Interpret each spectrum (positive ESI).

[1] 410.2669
[238.253]=100 C16H32N+
[256.262]=25 C16H34NO+
[239.256]=18
[336.227]=6 C16H35NO4P+ loss of C3H6O2
[257.267]=6
[410.266]=6 C19H41NO6P+ (precursor)
[392.255]=5 C19H39NO5P+ loss of H2O
What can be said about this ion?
Lipid LPE O-14:1 (C19H40NO6P, [M+H]+); chains and positions are not fixed. Estimated probability 0.92. It comes off at 6.0 min.

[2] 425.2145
[237.109]=100
[195.098]=44 C9H16NaO3+
[123.041]=42 C5H8NaO2+
[179.068]=35 C10H11O3+
[235.129]=26
[425.214]=26 C20H34NaO8+ (precursor)
[295.153]=25 C16H23O5+
[181.082]=24 C8H14NaO3+
[121.061]=19 C6H10NaO+
[423.232]=18
[193.084]=17
[209.079]=16 C11H13O4+
[223.095]=14 C12H15O4+
[177.087]=14 C9H14NaO2+
[197.078]=13
[365.193]=13
[253.140]=12
[307.153]=12 C17H23O5+
[423.200]=12
[151.071]=11 C7H12NaO2+
[251.125]=11
[221.114]=11 C11H18NaO3+
Best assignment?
C20H34NaO8+; most likely C20H34O8 as [M+Na]+. No structure assigned. Estimated probability 0.90. It comes off at 11.3 min.

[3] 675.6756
[338.341]=100 C22H44NO+
[321.315]=29 C22H41O+
[339.345]=22
[303.303]=15 C22H39+
[322.319]=5
[135.116]=5 C10H15+
[111.116]=5 C8H15+
[128.105]=4 C7H14NO+
[97.101]=4 C7H13+
[184.169]=4 C11H22NO+
Annotation?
The ion is C44H87N2O2+. Estimated probability 0.99. It comes off at 9.1 min.

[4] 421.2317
[421.231]=100 C18H39NaO7P+ (precursor)
[321.143]=96 C12H27NaO6P+
[221.055]=46
[146.980]=40 C2H5NaO4P+
[419.185]=24
[203.043]=14 C6H13NaO4P+
[322.148]=13
[141.088]=7 C6H14NaO2+
[90.979]=6
[285.106]=6 C10H22O7P+
[219.100]=6
[237.105]=6
[142.100]=5
[249.102]=5
[121.102]=5 C9H13+
[213.162]=5 C16H21+
Best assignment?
C18H39NaO7P+; most likely C18H39O7P as [M+Na]+. No structure assigned. Estimated probability 0.96. It comes off at 6.7 min.
Possible structures for C18H39O7P [M+Na]+ (probability): 0.17 Tri(butoxyethyl)phosphate, CCCCOCCOP(=O)(OCCOCCCC)OCCOCCCC; 0.83 not listed

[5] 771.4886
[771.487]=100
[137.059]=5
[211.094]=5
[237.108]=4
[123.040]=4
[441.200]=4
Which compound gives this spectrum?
Unknown. It comes off at 7.0 min.

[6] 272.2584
[254.247]=100 C16H32NO+ loss of H2O
[100.075]=19 C5H10NO+
[272.258]=18 C16H34NO2+ (precursor)
[255.249]=16
[86.060]=10 C4H8NO+
[256.263]=7
[88.076]=4 C4H10NO+
[157.018]=4
What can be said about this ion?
C16H34NO2+; most likely C16H33NO2 as [M+H]+. No structure assigned. Estimated probability 0.80. It comes off at 5.4 min.
Possible structures for C16H33NO2 [M+H]+ (probability): 0.11 CCCCCCCCCCCCN1CCOC(O)C1 (in silico); 0.89 not listed

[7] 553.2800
[553.281]=100 C28H35F2N8O2+ (precursor)
[523.271]=21 C27H33F2N8O+ loss of CH2O
[551.266]=20
[524.270]=7
[525.288]=7 C27H35F2N8O+ loss of CO
[551.317]=6
[551.658]=4
[526.290]=4
[495.271]=4
[535.267]=4 C28H33F2N8O+ loss of H2O
[453.261]=3 C26H34FN4O2+
[522.264]=3
[451.226]=3 C26H29F2N4O+
[449.234]=2
[465.235]=2 C25H30FN6O2+ loss of C3H5FN2
[466.236]=2
[237.109]=2 C9H13N6O2+
[435.220]=2
[123.083]=2
[251.131]=1 C9H17F2N4O2+
[325.267]=1
[496.273]=1
Which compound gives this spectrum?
Level 4: C28H34F2N8O2 | [M+H]+. It comes off at 6.9 min.

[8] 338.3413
[97.100]=100 C7H13+
[135.115]=83 C10H15+
[83.085]=80 C6H11+
[338.341]=73 C22H44NO+ (precursor)
[95.085]=72 C7H11+
[121.100]=64 C9H13+
[149.131]=62 C11H17+
[114.089]=58 C6H12NO+
[100.075]=56 C5H10NO+
[97.063]=51 C6H9O+
[93.068]=44 C7H9+
[107.084]=44 C8H11+
[303.304]=41 C22H39+ loss of H2O + NH3
[111.079]=37 C7H11O+
[139.110]=36 C9H15O+
[111.115]=36 C8H15+
[109.100]=35 C8H13+
[128.106]=33 C7H14NO+
[163.147]=30 C12H19+
[81.069]=29 C6H9+
[125.096]=28 C8H13O+
[69.069]=27 C5H9+
What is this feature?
The ion is C22H44NO+. Likely class: Fatty Acyls. Estimated probability 1.00. It comes off at 9.1 min.

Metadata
Sample origin: Ceratotherium simum simum
MS platform: maXis
Preparation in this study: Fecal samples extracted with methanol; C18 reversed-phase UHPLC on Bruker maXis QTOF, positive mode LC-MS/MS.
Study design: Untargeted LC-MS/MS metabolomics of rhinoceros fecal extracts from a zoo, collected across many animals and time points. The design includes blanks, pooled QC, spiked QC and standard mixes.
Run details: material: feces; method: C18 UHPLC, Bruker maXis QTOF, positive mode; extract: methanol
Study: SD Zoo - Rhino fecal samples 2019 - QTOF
